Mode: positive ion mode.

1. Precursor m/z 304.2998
91.055 45 C7H7+
109.102 1
212.237 27 C14H30N+
258.194 1
286.152 1
286.187 1
287.200 1
304.300 100 C21H38N+ (precursor)
Annotation: Composition C21H38N+; not identified further. Class: Benzene and substituted derivatives. Retention 10.2 min.

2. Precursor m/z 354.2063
119.086 3 C9H11+
252.102 4 C16H14NO2+
253.110 4
254.118 4 C16H16NO2+
266.118 6 C17H16NO2+
290.190 6 C21H24N+
308.201 12 C21H26NO+
318.185 4 C22H24NO+
336.196 54 C22H26NO2+
354.206 100 C22H28NO3+ (precursor)
Annotation: Composition C22H28NO3+; not identified further. Retention 10.2 min.

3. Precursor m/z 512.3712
81.071 7 C6H9+
86.097 11 C5H12N+
95.086 7 C7H11+
102.055 7 C4H8NO2+
104.107 100 C5H14NO+
107.086 5 C8H11+
109.101 8 C8H13+
119.086 6 C9H11+
184.073 13 C5H15NO4P+
512.371 19 C25H55NO7P+ (precursor)
Annotation: Composition C25H55NO7P+; not identified further. Class: Glycerophospholipids. Retention 10.2 min.

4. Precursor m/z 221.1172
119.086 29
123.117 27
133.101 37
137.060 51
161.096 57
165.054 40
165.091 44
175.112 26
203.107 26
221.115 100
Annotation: Unknown. Retention 10.2 min.

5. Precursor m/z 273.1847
145.101 15 C11H13+
171.117 23 C13H15+
173.133 17 C13H17+
185.133 15 C14H17+
213.127 16 C15H17O+
213.164 22 C16H21+
227.144 13 C16H19O+
227.179 14 C17H23+
255.175 29 C18H23O+
273.185 100 C18H25O2+ (precursor)
Annotation: Composition C18H25O2+; not identified further. Retention 10.2 min.

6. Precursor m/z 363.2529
95.086 73 C7H11+
107.086 100 C8H11+
109.102 79 C8H13+
119.086 90 C9H11+
121.102 66 C9H13+
147.117 88 C11H15+
157.101 82 C12H13+
159.117 66 C12H15+
277.181 65 C17H25O3+
327.196 71
Annotation: Composition C22H35O4+; not identified further. Retention 10.2 min.

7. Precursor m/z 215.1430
105.070 6 C8H9+
145.101 15 C11H13+
157.101 6 C12H13+
159.081 7 C11H11O+
159.117 6 C12H15+
173.096 15
173.132 9 C13H17+
187.148 10 C14H19+
197.133 8 C15H17+
215.143 100 C15H19O+ (precursor)
Annotation: Composition C15H19O+; not identified further. Class: Prenol lipids. Retention 10.3 min.

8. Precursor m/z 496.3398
86.097 17 C5H12N+
95.086 2
104.107 83 C5H14NO+
109.102 1
125.000 9 C2H6O4P+
184.073 100 C5H15NO4P+
313.274 2
416.305 2
478.329 10 C24H49NO6P+
496.340 21 C24H51NO7P+ (precursor)
Annotation: lysophosphatidylcholine; LPC 16:0; C24H50NO7P; [M+H]+. Retention 10.3 min.

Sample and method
Source given for the study: environmental samples
MS platform: Q Exactive
Preparation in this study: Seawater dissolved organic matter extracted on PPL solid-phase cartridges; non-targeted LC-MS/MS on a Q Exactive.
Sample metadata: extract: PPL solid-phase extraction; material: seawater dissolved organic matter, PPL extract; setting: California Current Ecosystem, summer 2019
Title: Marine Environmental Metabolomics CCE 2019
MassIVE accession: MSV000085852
